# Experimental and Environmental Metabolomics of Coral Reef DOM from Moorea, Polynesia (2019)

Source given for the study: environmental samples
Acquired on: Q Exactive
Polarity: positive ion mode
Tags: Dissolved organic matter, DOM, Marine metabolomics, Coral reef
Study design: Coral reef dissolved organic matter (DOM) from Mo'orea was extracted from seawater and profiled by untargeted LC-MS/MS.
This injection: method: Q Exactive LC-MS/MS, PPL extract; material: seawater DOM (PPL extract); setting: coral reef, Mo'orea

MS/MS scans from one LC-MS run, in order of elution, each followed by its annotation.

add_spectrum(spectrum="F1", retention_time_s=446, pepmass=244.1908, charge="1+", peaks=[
    (81.0699,11,"C6H9+ loss of C7H17NO3"),
    (83.0855,9,"C6H11+ loss of C7H15NO3"),
    (93.0698,5,"C7H9+ loss of C6H17NO3"),
    (95.0854,9,"C7H11+ loss of C6H15NO3"),
    (97.1010,6,"C7H13+ loss of C6H13NO3"),
    (107.0853,9,"C8H11+ loss of C5H15NO3"),
    (121.1010,8,"C9H13+ loss of C4H13NO3"),
    (163.1479,19,"C12H19+ loss of CH7NO3"),
    (173.1323,6,"C13H17+ loss of H9NO3"),
    (180.1744,38,"C12H22N+ loss of CH2O2 + H2O"),
    (181.1584,7,"C12H21O+ loss of CH5NO2"),
    (198.1849,6,"C12H24NO+ loss of CH2O2"),
    (208.1693,20,"C13H22NO+ loss of 2 H2O"),
    (226.1799,100,"C13H24NO2+ loss of H2O")
])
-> Ion C13H26NO3+, likely [M+H]+ of C13H25NO3; structure open. Confidence 0.99.
Structure candidates for C13H25NO3 [M+H]+, most likely first: 13-amino-13-oxotridecanoic acid, NC(=O)CCCCCCCCCCCC(=O)O (in silico): 21%; other: 79%

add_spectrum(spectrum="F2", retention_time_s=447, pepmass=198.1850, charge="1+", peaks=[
    (81.0701,38,"C6H9+ loss of C6H15NO"),
    (83.0857,64,"C6H11+ loss of C6H13NO"),
    (93.0699,23,"C7H9+ loss of C5H15NO"),
    (95.0855,32,"C7H11+ loss of C5H13NO"),
    (97.0648,25,"C6H9O+ loss of C6H15N"),
    (97.1012,52,"C7H13+ loss of C5H11NO"),
    (100.0758,27,"C5H10NO+ loss of C7H14"),
    (107.0855,40,"C8H11+ loss of C4H13NO"),
    (111.0805,24,"C7H11O+ loss of C5H13N"),
    (114.0914,24,"C6H12NO+ loss of C6H12"),
    (121.1012,26,"C9H13+ loss of C3H11NO"),
    (163.1483,100,"C12H19+ loss of H2O + NH3"),
    (181.1588,54,"C12H21O+ loss of NH3"),
    (198.1853,97,"C12H24NO+ precursor")
])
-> Composition C12H24NO+; not identified further. Confidence 1.00.

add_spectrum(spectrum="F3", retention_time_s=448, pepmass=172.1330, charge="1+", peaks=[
    (81.0700,3,"C6H9+ loss of C3H9NO2"),
    (91.0542,7,"C7H7+ loss of C2H11NO2"),
    (93.0699,5,"C7H9+ loss of C2H9NO2"),
    (95.0856,10,"C7H11+ loss of C2H7NO2"),
    (109.1012,50,"C8H13+ loss of CH5NO2"),
    (111.0805,3),
    (111.1168,4),
    (119.0856,11,"C9H11+ loss of 2 H2O + NH3"),
    (126.1278,2,"C8H16N+ loss of CH2O2"),
    (136.1121,7,"C9H14N+ loss of 2 H2O"),
    (137.0961,13,"C9H13O+ loss of H2O + NH3"),
    (154.1227,100,"C9H16NO+ loss of H2O"),
    (155.1066,2,"C9H15O2+ loss of NH3"),
    (172.1333,32,"C9H18NO2+ precursor")
])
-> Neutral formula C9H17NO2 ([M+H]+); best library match gabapentin, SMILES NCC1(CC(=O)O)CCCCC1.

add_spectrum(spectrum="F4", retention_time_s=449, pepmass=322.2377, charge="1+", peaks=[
    (93.0700,3),
    (95.0855,3),
    (101.0597,3),
    (107.0856,3),
    (109.1012,7,"C8H13+"),
    (127.1116,4,"C8H15O+ loss of C11H17NO2"),
    (149.0597,5,"C9H9O2+ loss of C10H23NO"),
    (151.0754,25,"C9H11O2+ loss of C10H21NO"),
    (277.1799,100,"C17H25O3+ loss of C2H7N"),
    (287.1271,3),
    (287.1644,3),
    (305.1388,4),
    (305.1749,5),
    (322.2381,65,"C19H32NO3+ precursor")
])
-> Composition C19H32NO3+; not identified further. Confidence 0.98.

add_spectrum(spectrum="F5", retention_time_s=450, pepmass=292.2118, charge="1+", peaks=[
    (81.0700,6,"C6H9+"),
    (91.0542,3),
    (93.0699,49,"C7H9+ loss of C7H21NO5"),
    (95.0855,3),
    (105.0699,4,"C8H9+ loss of C6H21NO5"),
    (107.0855,28,"C8H11+ loss of C6H19NO5"),
    (109.1012,9,"C8H13+ loss of C6H17NO5"),
    (113.0596,6,"C6H9O2+ loss of C8H21NO3"),
    (123.1168,100,"C9H15+ loss of C5H15NO5"),
    (125.0961,15,"C8H13O+ loss of C6H17NO4"),
    (133.1011,57,"C10H13+ loss of C4H17NO5"),
    (151.1117,43,"C10H15O+ loss of C4H15NO4"),
    (165.1274,12,"C11H17O+ loss of C3H13NO4"),
    (183.1379,30,"C11H19O2+ loss of C3H11NO3")
])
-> Ion C14H30NO5+, likely [M+NH4]+ of C14H26O5; structure open. Confidence 0.89.

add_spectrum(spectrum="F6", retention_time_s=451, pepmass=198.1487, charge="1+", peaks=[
    (79.0544,16,"C6H7+ loss of C5H13NO2"),
    (81.0700,20,"C6H9+ loss of C5H11NO2"),
    (93.0699,30,"C7H9+ loss of C4H11NO2"),
    (95.0855,17,"C7H11+ loss of C4H9NO2"),
    (97.0648,25,"C6H9O+ loss of C5H11NO"),
    (100.0757,14,"C5H10NO+ loss of C6H10O"),
    (107.0855,37,"C8H11+ loss of C3H9NO2"),
    (111.1168,12,"C8H15+ loss of C3H5NO2"),
    (135.1168,97,"C10H15+ loss of CH5NO2"),
    (152.1434,92,"C10H18N+ loss of CH2O2"),
    (153.1274,43,"C10H17O+ loss of CH3NO"),
    (170.1539,18,"C10H20NO+ loss of CO"),
    (180.1381,20,"C11H18NO+ loss of H2O"),
    (198.1488,100,"C11H20NO2+ precursor")
])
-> Composition C11H20NO2+; not identified further. Confidence 1.00.

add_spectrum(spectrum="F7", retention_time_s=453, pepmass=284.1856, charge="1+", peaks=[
    (95.0492,89,"C6H7O+ loss of C9H19NO3"),
    (99.0440,61,"C5H7O2+ loss of C10H19NO2"),
    (101.0598,42,"C5H9O2+ loss of C10H17NO2"),
    (107.0857,39,"C8H11+ loss of C7H15NO4"),
    (113.0597,74,"C6H9O2+ loss of C9H17NO2"),
    (121.1012,54,"C9H13+ loss of C6H13NO4"),
    (145.1013,35,"C11H13+ loss of C4H13NO4"),
    (163.0755,72),
    (185.1325,42,"C14H17+ loss of CH9NO4"),
    (203.1431,50,"C14H19O+ loss of CH7NO3"),
    (221.1537,57,"C14H21O2+ loss of CH5NO2"),
    (231.1379,49,"C15H19O2+ loss of 2 H2O + NH3"),
    (249.1487,100,"C15H21O3+ loss of H2O + NH3"),
    (267.1589,47,"C15H23O4+ loss of NH3")
])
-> Composition C15H26NO4+; not identified further. Confidence 1.00.

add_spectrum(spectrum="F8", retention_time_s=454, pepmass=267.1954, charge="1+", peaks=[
    (107.0855,25,"C8H11+ loss of C8H16O3"),
    (109.1012,16,"C8H13+ loss of C8H14O3"),
    (121.1012,17,"C9H13+ loss of C7H14O3"),
    (133.1012,19,"C10H13+ loss of C6H14O3"),
    (171.1170,19,"C13H15+ loss of C3H12O3"),
    (175.1117,16),
    (193.0684,22),
    (213.1638,89,"C16H21+ loss of 3 H2O"),
    (221.1536,28,"C14H21O2+ loss of C2H6O"),
    (231.1743,40,"C16H23O+ loss of 2 H2O"),
    (249.1308,66),
    (249.1500,27),
    (249.1853,73,"C16H25O2+ loss of H2O"),
    (267.1957,100,"C16H27O3+ precursor")
])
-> Ion C16H27O3+, likely [M+H]+ of C16H26O3; structure open. Confidence 0.91.

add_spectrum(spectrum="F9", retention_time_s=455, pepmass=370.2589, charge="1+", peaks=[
    (85.0649,39,"C5H9O+"),
    (107.0856,35,"C8H11+"),
    (149.0961,39,"C10H13O+"),
    (154.1228,44,"C9H16NO+"),
    (182.1540,90,"C11H20NO+ loss of C9H16O4"),
    (187.1119,30,"C13H15O+ loss of C7H21NO4"),
    (197.1325,46,"C15H17+ loss of C5H19NO5"),
    (200.1645,35,"C11H22NO2+ loss of C9H14O3"),
    (257.1902,49,"C18H25O+ loss of C2H11NO4"),
    (289.2161,53,"C19H29O2+ loss of CH7NO3"),
    (299.2000,57,"C20H27O2+ loss of H9NO3"),
    (317.2114,100,"C20H29O3+ loss of 2 H2O + NH3"),
    (335.1855,48),
    (353.1592,34)
])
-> Composition C20H36NO5+; not identified further. Confidence 0.97.

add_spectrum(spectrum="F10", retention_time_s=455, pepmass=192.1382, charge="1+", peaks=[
    (91.0542,4,"C7H7+ (piece *c1cccc(C)c1)"),
    (100.0757,12,"C5H10NO+ (piece *C(=O)N(CC)CC)"),
    (109.0648,2),
    (119.0492,87,"C8H7O+ (piece *C(=O)c1cccc(C)c1)"),
    (192.1383,100,"C12H18NO+ precursor")
])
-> [M+H]+ of C12H17NO: DEET, CCN(CC)C(=O)c1cccc(C)c1. Confidence 0.93.
Structure candidates for C12H17NO [M+H]+, most likely first: DEET, CCN(CC)C(=O)c1cccc(C)c1: 93%; other: 7%

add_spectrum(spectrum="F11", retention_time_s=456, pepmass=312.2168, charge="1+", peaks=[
    (81.0701,18,"C6H9+"),
    (93.0699,15,"C7H9+"),
    (95.0856,42,"C7H11+"),
    (109.0649,19,"C7H9O+"),
    (140.1070,97),
    (155.1068,13,"C9H15O2+ loss of C8H15NO2"),
    (158.1176,100,"C8H16NO2+ loss of C9H14O2"),
    (172.1332,33,"C9H18NO2+ loss of C8H12O2"),
    (227.1434,16,"C16H19O+ loss of CH11NO3"),
    (245.1535,36,"C16H21O2+ loss of CH9NO2"),
    (262.1802,36,"C16H24NO2+ loss of CH6O2"),
    (277.1438,13),
    (280.1910,15,"C16H26NO3+ loss of CH4O"),
    (295.1542,15)
])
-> Composition C17H30NO4+; not identified further. Confidence 0.99.

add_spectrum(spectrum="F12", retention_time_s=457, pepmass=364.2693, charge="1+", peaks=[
    (85.0649,60,"C5H9O+"),
    (95.0855,5,"C7H11+"),
    (107.0855,17,"C8H11+"),
    (109.0648,15,"C7H9O+"),
    (121.1012,29,"C9H13+"),
    (125.0961,10,"C8H13O+"),
    (131.0855,7,"C10H11+"),
    (139.1117,13,"C9H15O+"),
    (149.0961,18,"C10H13O+"),
    (163.1329,5,"C8H19O3+"),
    (167.1066,100,"C10H15O2+ loss of C8H23NO4"),
    (185.1172,11,"C10H17O3+ loss of C8H21NO3"),
    (187.0965,9,"C9H15O4+ loss of C9H23NO2"),
    (201.1119,7)
])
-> Ion C18H38NO6+, likely [M+NH4]+ of C18H34O6; structure open. Confidence 0.99.

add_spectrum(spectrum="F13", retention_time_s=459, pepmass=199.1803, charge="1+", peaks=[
    (81.0700,8,"C6H9+ loss of C5H14N2O"),
    (83.0856,9,"C6H11+ loss of C5H12N2O"),
    (93.0699,8,"C7H9+ loss of C4H14N2O"),
    (95.0856,6,"C7H11+ loss of C4H12N2O"),
    (100.0757,79,"C5H10NO+ loss of C6H13N"),
    (107.0856,18,"C8H11+ loss of C3H12N2O"),
    (109.0649,6,"C7H9O+ loss of C4H14N2"),
    (117.1022,6,"C5H13N2O+ loss of C6H10"),
    (121.1012,21,"C9H13+ loss of C2H10N2O"),
    (139.1119,6,"C9H15O+ loss of C2H8N2"),
    (149.0961,12),
    (167.1065,9),
    (181.1223,8),
    (199.1805,100,"C11H23N2O+ precursor")
])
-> Ion C11H23N2O+, likely [M+H]+ of C11H22N2O; structure open. Confidence 0.94.

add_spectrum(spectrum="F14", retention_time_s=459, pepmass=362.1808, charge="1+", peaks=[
    (83.0494,5,"C5H7O+"),
    (101.0598,3),
    (111.0441,9,"C6H7O2+"),
    (125.0959,2),
    (127.0749,3),
    (129.0549,3),
    (155.0703,56,"C8H11O3+"),
    (155.1054,2),
    (173.0809,42,"C8H13O4+ loss of C8H15NO4"),
    (199.0966,3),
    (217.1072,24,"C10H17O5+ loss of C6H11NO3"),
    (245.1380,4,"C12H21O5+ loss of C4H7NO3"),
    (327.1598,3),
    (345.1545,100,"C16H25O8+ loss of NH3")
])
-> Ion C16H28NO8+, likely [M+NH4]+ of C16H24O8; structure open. Class: Carboxylic acids and derivatives. Confidence 0.98.
Structure candidates for C16H24O8 [M+NH4]+, most likely first: 1,4,11,14-tetraoxacycloicosane-5,10,15,20-tetrone, O=C1CCCCC(=O)OCCOC(=O)CCCCC(=O)OCCO1: 43%; 1,6,11,16-tetraoxacycloicosane-2,5,12,15-tetrone, O=C1CCC(=O)OCCCCOC(=O)CCC(=O)OCCCCO1: 3%; other: 54%

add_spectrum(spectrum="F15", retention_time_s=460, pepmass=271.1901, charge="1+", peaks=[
    (81.0700,39,"C6H9+ loss of C9H18O4"),
    (93.0699,29,"C7H9+ loss of C8H18O4"),
    (95.0491,53,"C6H7O+ loss of C9H20O3"),
    (95.0856,27,"C7H11+ loss of C8H16O4"),
    (109.1012,61,"C8H13+ loss of C7H14O4"),
    (121.1011,38,"C9H13+ loss of C6H14O4"),
    (137.0961,33,"C9H13O+ loss of C6H14O3"),
    (139.1117,100,"C9H15O+ loss of C6H12O3"),
    (153.0910,73,"C9H13O2+ loss of C6H14O2"),
    (155.1066,21,"C9H15O2+ loss of C6H12O2"),
    (157.1224,54,"C9H17O2+ loss of C6H10O2"),
    (173.1173,24,"C9H17O3+ loss of C6H10O"),
    (254.2114,35),
    (271.1918,23,"C15H27O4+ precursor")
])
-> Composition C15H27O4+; not identified further. Confidence 1.00.

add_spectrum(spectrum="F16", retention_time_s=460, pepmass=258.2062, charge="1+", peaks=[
    (81.0700,29,"C6H9+ loss of C8H19NO3"),
    (95.0855,50,"C7H11+ loss of C7H17NO3"),
    (105.0335,32,"C7H5O+ loss of C7H23NO2"),
    (107.0856,27,"C8H11+ loss of C6H17NO3"),
    (109.1010,22,"C8H13+ loss of C6H15NO3"),
    (149.1325,75,"C11H17+ loss of C3H11NO3"),
    (163.0754,42),
    (164.0786,40),
    (165.0810,73),
    (167.1431,73,"C11H19O+ loss of C3H9NO2"),
    (184.1696,51,"C11H22NO+ loss of C3H6O2"),
    (202.1801,100,"C11H24NO2+ loss of C3H4O"),
    (223.1694,59,"C14H23O2+ loss of H2O + NH3"),
    (241.1796,77,"C14H25O3+ loss of NH3")
])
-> Composition C14H28NO3+; not identified further. Confidence 0.99.

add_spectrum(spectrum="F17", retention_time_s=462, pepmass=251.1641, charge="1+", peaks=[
    (85.0650,35,"C5H9O+ loss of C10H14O2"),
    (93.0699,40,"C7H9+ loss of C8H14O3"),
    (95.0856,41,"C7H11+ loss of C8H12O3"),
    (107.0855,46,"C8H11+ loss of C7H12O3"),
    (109.0649,34,"C7H9O+ loss of C8H14O2"),
    (133.1013,30,"C10H13+ loss of C5H10O3"),
    (145.1014,41,"C11H13+ loss of C4H10O3"),
    (147.1169,30,"C11H15+ loss of C4H8O3"),
    (173.1324,40,"C13H17+ loss of C2H6O3"),
    (175.1120,31,"C12H15O+ loss of C3H8O2"),
    (191.1431,32,"C13H19O+ loss of C2H4O2"),
    (215.1429,38,"C15H19O+ loss of 2 H2O"),
    (233.1538,100,"C15H21O2+ loss of H2O"),
    (251.1641,98,"C15H23O3+ precursor")
])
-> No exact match. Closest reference: Walleminone, C=C1CC(O)C(O)C(C)C(=O)CC2C1CC2(C)C ([M+H-H2O]+ 235.1693), shifted by +15.9949 (+O). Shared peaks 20, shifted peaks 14. That gives C15H23O3+. The formula is firmer than the structure.

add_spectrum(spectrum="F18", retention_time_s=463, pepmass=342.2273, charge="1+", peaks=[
    (95.0855,16,"C7H11+"),
    (107.0853,17,"C8H11+"),
    (109.1016,15,"C8H13+"),
    (112.0758,100,"C6H10NO+"),
    (130.0863,53,"C6H12NO2+"),
    (153.0916,15,"C9H13O2+ loss of C9H19NO3"),
    (154.1224,16,"C9H16NO+ loss of C9H16O4"),
    (219.1380,22),
    (247.1325,17,"C15H19O3+ loss of C3H13NO2"),
    (279.1594,19,"C16H23O4+ loss of C2H9NO"),
    (289.1800,25,"C18H25O3+ loss of 2 H2O + NH3"),
    (306.2072,15,"C18H28NO3+ loss of 2 H2O"),
    (307.1542,23),
    (307.1901,27,"C18H27O4+ loss of H2O + NH3")
])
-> Composition C18H32NO5+; not identified further. Confidence 1.00.

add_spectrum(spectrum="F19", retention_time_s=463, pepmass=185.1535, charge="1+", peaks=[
    (79.0545,11,"C6H7+ loss of C5H14O2"),
    (81.0701,32,"C6H9+ loss of C5H12O2"),
    (83.0856,15,"C6H11+ loss of C5H10O2"),
    (85.0649,30,"C5H9O+ loss of C6H12O"),
    (93.0699,40,"C7H9+ loss of C4H12O2"),
    (95.0855,12,"C7H11+ loss of C4H10O2"),
    (97.1013,14,"C7H13+ loss of C4H8O2"),
    (107.0855,49,"C8H11+ loss of C3H10O2"),
    (109.1012,100,"C8H13+ loss of C3H8O2"),
    (117.9797,13),
    (121.1012,26,"C9H13+ loss of C2H8O2"),
    (123.1168,21,"C9H15+ loss of C2H6O2"),
    (149.1326,46,"C11H17+ loss of 2 H2O"),
    (185.1537,60,"C11H21O2+ precursor")
])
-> Ion C11H21O2+, likely [M+H]+ of C11H20O2; structure open. Confidence 0.89.

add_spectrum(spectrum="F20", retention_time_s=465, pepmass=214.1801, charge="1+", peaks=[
    (79.0544,9,"C6H7+ loss of C6H17NO2"),
    (81.0701,51,"C6H9+ loss of C6H15NO2"),
    (91.0542,15,"C7H7+ loss of C5H17NO2"),
    (95.0855,21,"C7H11+ loss of C5H13NO2"),
    (105.0699,21,"C8H9+ loss of C4H15NO2"),
    (119.0856,21,"C9H11+ loss of C3H13NO2"),
    (121.1012,14,"C9H13+ loss of C3H11NO2"),
    (123.1168,11,"C9H15+ loss of C3H9NO2"),
    (147.1169,39,"C11H15+ loss of CH9NO2"),
    (164.1433,9,"C11H18N+ loss of CH6O2"),
    (165.1275,17,"C11H17O+ loss of CH7NO"),
    (182.1540,28,"C11H20NO+ loss of CH4O"),
    (197.1537,15,"C12H21O2+ loss of NH3"),
    (214.1802,100,"C12H24NO2+ precursor")
])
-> Composition C12H24NO2+; not identified further. Confidence 1.00.

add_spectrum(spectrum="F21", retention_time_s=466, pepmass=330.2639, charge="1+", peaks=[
    (95.0856,19,"C7H11+"),
    (119.0857,23,"C9H11+"),
    (133.1014,24,"C10H13+ loss of C8H23NO4"),
    (143.0855,24,"C11H11+ loss of C7H25NO4"),
    (147.1171,25,"C11H15+ loss of C7H21NO4"),
    (153.0909,21,"C9H13O2+ loss of C9H23NO2"),
    (157.1011,31,"C12H13+ loss of C6H23NO4"),
    (159.1169,83,"C12H15+ loss of C6H21NO4"),
    (161.0961,24,"C11H13O+ loss of C7H23NO3"),
    (173.1325,64,"C13H17+ loss of C5H19NO4"),
    (199.1481,60,"C15H19+ loss of C3H17NO4"),
    (217.1589,78,"C15H21O+ loss of C3H15NO3"),
    (235.1693,100,"C15H23O2+ loss of C3H13NO2"),
    (253.1799,34,"C15H25O3+ loss of C3H11NO")
])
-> Composition C18H36NO4+; not identified further. Confidence 0.94.

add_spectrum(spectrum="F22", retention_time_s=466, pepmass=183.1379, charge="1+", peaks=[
    (79.0544,14,"C6H7+ loss of C5H12O2"),
    (81.0701,100,"C6H9+ loss of C5H10O2"),
    (85.0649,29,"C5H9O+ loss of C6H10O"),
    (91.0543,14,"C7H7+ loss of C4H12O2"),
    (93.0699,14,"C7H9+ loss of C4H10O2"),
    (95.0856,85,"C7H11+ loss of C4H8O2"),
    (97.0648,12,"C6H9O+ loss of C5H10O"),
    (105.0699,21,"C8H9+ loss of C3H10O2"),
    (119.0856,19,"C9H11+ loss of C2H8O2"),
    (121.1012,13,"C9H13+ loss of C2H6O2"),
    (123.1168,13,"C9H15+ loss of C2H4O2"),
    (147.1169,30,"C11H15+ loss of 2 H2O"),
    (165.1275,22,"C11H17O+ loss of H2O"),
    (183.1382,13,"C11H19O2+ precursor")
])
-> Composition C11H19O2+; not identified further. Confidence 1.00.

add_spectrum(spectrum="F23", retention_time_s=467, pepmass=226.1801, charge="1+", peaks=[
    (79.0544,20,"C6H7+ loss of C7H17NO2"),
    (81.0701,100,"C6H9+ loss of C7H15NO2"),
    (93.0700,32,"C7H9+ loss of C6H15NO2"),
    (95.0856,79,"C7H11+ loss of C6H13NO2"),
    (107.0855,50,"C8H11+ loss of C5H13NO2"),
    (121.1012,29,"C9H13+ loss of C4H11NO2"),
    (131.0856,33,"C10H11+ loss of C3H13NO2"),
    (147.1169,40,"C11H15+ loss of C2H9NO2"),
    (150.0632,39),
    (163.1481,32,"C12H19+ loss of CH5NO2"),
    (165.1274,44,"C11H17O+ loss of C2H7NO"),
    (173.1326,60,"C13H17+ loss of 2 H2O + NH3"),
    (209.1537,47,"C13H21O2+ loss of NH3"),
    (226.1806,28,"C13H24NO2+ precursor")
])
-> Composition C13H24NO2+; not identified further. Confidence 1.00.

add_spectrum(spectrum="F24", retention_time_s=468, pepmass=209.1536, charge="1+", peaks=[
    (93.0699,23,"C7H9+ loss of C6H12O2"),
    (95.0856,22,"C7H11+ loss of C6H10O2"),
    (105.0700,22,"C8H9+ loss of C5H12O2"),
    (107.0855,51,"C8H11+ loss of C5H10O2"),
    (109.0649,21,"C7H9O+ loss of C6H12O"),
    (121.1012,24,"C9H13+ loss of C4H8O2"),
    (133.1012,27,"C10H13+ loss of C3H8O2"),
    (147.1169,100,"C11H15+ loss of C2H6O2"),
    (149.1326,27,"C11H17+ loss of C2H4O2"),
    (151.1118,52,"C10H15O+ loss of C3H6O"),
    (165.1276,25,"C11H17O+ loss of C2H4O"),
    (173.1327,38,"C13H17+ loss of 2 H2O"),
    (191.1431,40,"C13H19O+ loss of H2O"),
    (209.1528,53,"C13H21O2+ precursor")
])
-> Composition C13H21O2+; not identified further. Confidence 1.00.

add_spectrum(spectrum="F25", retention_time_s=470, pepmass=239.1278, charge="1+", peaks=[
    (91.0542,3),
    (93.0699,3),
    (95.0492,37,"C6H7O+ loss of C7H12O3"),
    (105.0336,100,"C7H5O+ loss of C6H14O3"),
    (109.1012,3),
    (113.0597,39,"C6H9O2+ loss of C7H10O2"),
    (119.0856,6,"C9H11+ loss of C4H8O4"),
    (121.1012,11,"C9H13+ loss of C4H6O4"),
    (145.1013,6,"C11H13+ loss of C2H6O4"),
    (159.1169,3),
    (163.0754,96,"C10H11O2+ loss of C3H8O2"),
    (185.1325,5),
    (203.1432,4),
    (221.1534,4)
])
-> Ion C13H19O4+, likely [M+H]+ of C13H18O4; structure open. Class: Benzene and substituted derivatives. Confidence 0.98.

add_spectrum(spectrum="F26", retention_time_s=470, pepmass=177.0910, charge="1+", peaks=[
    (85.0285,6,"C4H5O2+ loss of C7H8"),
    (91.0543,7,"C7H7+ loss of C4H6O2"),
    (105.0335,16,"C7H5O+ loss of C4H8O"),
    (105.0699,2),
    (115.0542,3),
    (117.0699,100,"C9H9+ loss of C2H4O2"),
    (131.0856,4,"C10H11+ loss of CH2O2"),
    (135.0805,8,"C9H11O+ loss of C2H2O"),
    (145.0648,31,"C10H9O+ loss of CH4O"),
    (159.0805,6,"C11H11O+ loss of H2O"),
    (177.0909,25,"C11H13O2+ precursor")
])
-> Composition C11H13O2+; not identified further. Confidence 1.00.

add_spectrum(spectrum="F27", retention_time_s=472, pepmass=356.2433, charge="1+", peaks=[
    (93.0700,5,"C7H9+"),
    (95.0855,5,"C7H11+"),
    (109.1012,9,"C8H13+"),
    (119.0858,5,"C9H11+"),
    (121.1012,4,"C9H13+"),
    (133.1012,7,"C10H13+"),
    (135.0804,9,"C9H11O+"),
    (136.0884,6),
    (137.0962,5,"C9H13O+"),
    (154.1227,100,"C9H16NO+"),
    (172.1333,36,"C9H18NO2+ loss of C10H16O3"),
    (175.1119,12,"C12H15O+ loss of C7H19NO4"),
    (193.1224,12,"C12H17O2+ loss of C7H17NO3"),
    (320.2226,8,"C19H30NO3+ loss of 2 H2O")
])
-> Ion C19H34NO5+, likely [M+H]+ of C19H33NO5; structure open. Confidence 0.95.

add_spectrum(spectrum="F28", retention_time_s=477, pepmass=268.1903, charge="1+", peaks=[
    (91.0543,4),
    (95.0855,4),
    (96.0808,37,"C6H10N+ loss of C9H16O3"),
    (98.0964,9,"C6H12N+ loss of C9H14O3"),
    (109.1012,11,"C8H13+ loss of C7H13NO3"),
    (114.0914,18,"C6H12NO+ loss of C9H14O2"),
    (119.0855,10,"C9H11+ loss of C6H15NO3"),
    (126.0913,12,"C7H12NO+ loss of C8H14O2"),
    (137.0961,81,"C9H13O+ loss of C6H13NO2"),
    (222.1854,3),
    (232.1695,3),
    (233.1539,3),
    (250.1802,100,"C15H24NO2+ loss of H2O"),
    (268.1921,7,"C15H26NO3+ precursor")
])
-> Composition C15H26NO3+; not identified further. Confidence 1.00.
Structure candidates for C15H25NO3 [M+H]+, most likely first: 2-[1-[(2-oxoazepan-1-yl)methyl]cyclohexyl]acetic acid, O=C(O)CC1(CN2CCCCCC2=O)CCCCC1: 25%; other: 75%

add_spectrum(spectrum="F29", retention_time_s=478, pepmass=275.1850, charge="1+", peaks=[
    (81.0700,3),
    (95.0855,3),
    (103.0754,4,"C5H11O2+ loss of C9H16O3"),
    (109.1012,25,"C8H13+ loss of C6H14O5"),
    (119.0856,2),
    (130.1227,21),
    (173.1176,2),
    (174.1126,2),
    (199.1329,100,"C11H19O3+ loss of C3H8O2"),
    (230.1752,4)
])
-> Ion C14H27O5+, likely [M+H]+ of C14H26O5; structure open. Confidence 0.96.

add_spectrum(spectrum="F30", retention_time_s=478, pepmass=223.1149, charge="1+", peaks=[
    (109.1012,2),
    (148.0340,4),
    (149.0234,5),
    (151.0576,17,"C9H11S+ loss of C4H8O"),
    (157.1012,9,"C12H13+ loss of CH6OS"),
    (162.0498,7),
    (163.0576,100,"C10H11S+ loss of C3H8O"),
    (171.1168,3),
    (172.1246,46,"C13H16+•"),
    (176.0654,14,"C11H12S+•"),
    (177.0732,67,"C11H13S+ loss of C2H6O"),
    (190.0810,2),
    (205.1046,19,"C13H17S+ loss of H2O"),
    (223.1151,62,"C13H19OS+ precursor")
])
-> Composition C13H19OS+; not identified further. Class: Thiophenols. Confidence 1.00.

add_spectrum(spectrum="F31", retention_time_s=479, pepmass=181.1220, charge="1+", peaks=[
    (79.0544,1,"C6H7+ loss of C5H10O2"),
    (81.0700,3,"C6H9+ loss of C5H8O2"),
    (93.0699,5,"C7H9+ loss of C4H8O2"),
    (95.0855,6,"C7H11+ loss of C4H6O2"),
    (107.0855,13,"C8H11+ loss of C3H6O2"),
    (121.1012,9,"C9H13+ loss of C2H4O2"),
    (123.0804,4,"C8H11O+ loss of C3H6O"),
    (125.0597,2,"C7H9O2+ loss of C4H8"),
    (135.1168,24,"C10H15+ loss of CH2O2"),
    (139.0754,5,"C8H11O2+ loss of C3H6"),
    (145.1012,6,"C11H13+ loss of 2 H2O"),
    (149.0963,2),
    (163.1118,20,"C11H15O+ loss of H2O"),
    (181.1223,100,"C11H17O2+ precursor")
])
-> Level 2: Dihydroactinidiolide | C11H16O2 | [M+H]+ | CC1(C)CCCC2(C)OC(=O)C=C12

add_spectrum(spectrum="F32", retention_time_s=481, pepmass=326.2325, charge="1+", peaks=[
    (81.0700,3),
    (95.0857,5,"C7H11+"),
    (107.0855,3),
    (109.1012,15,"C8H13+"),
    (119.0856,4,"C9H11+"),
    (121.1012,4,"C9H13+"),
    (137.0961,5,"C9H13O+ loss of C9H19NO3"),
    (140.1071,12,"C8H14NO+ loss of C10H18O3"),
    (154.1227,100,"C9H16NO+ loss of C9H16O3"),
    (158.1178,7,"C8H16NO2+ loss of C10H16O2"),
    (172.1333,51,"C9H18NO2+ loss of C9H14O2"),
    (193.0262,4),
    (233.0944,5),
    (273.1851,4,"C18H25O2+ loss of 2 H2O + NH3")
])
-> Composition C18H32NO4+; not identified further. Confidence 1.00.

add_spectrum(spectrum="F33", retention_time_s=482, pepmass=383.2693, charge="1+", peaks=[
    (95.0854,2),
    (109.0650,2),
    (119.0493,26,"C8H7O+"),
    (154.1228,3),
    (170.1181,2),
    (171.1495,2),
    (192.1384,100,"C12H18NO+ loss of C12H17NO"),
    (195.1858,3),
    (196.1697,43,"C12H22NO+ loss of C12H13NO"),
    (213.1964,10,"C12H25N2O+ loss of C12H10O"),
    (347.2699,3),
    (365.2808,3)
])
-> Composition C24H35N2O2+; not identified further. Class: Benzene and substituted derivatives. Confidence 0.99.
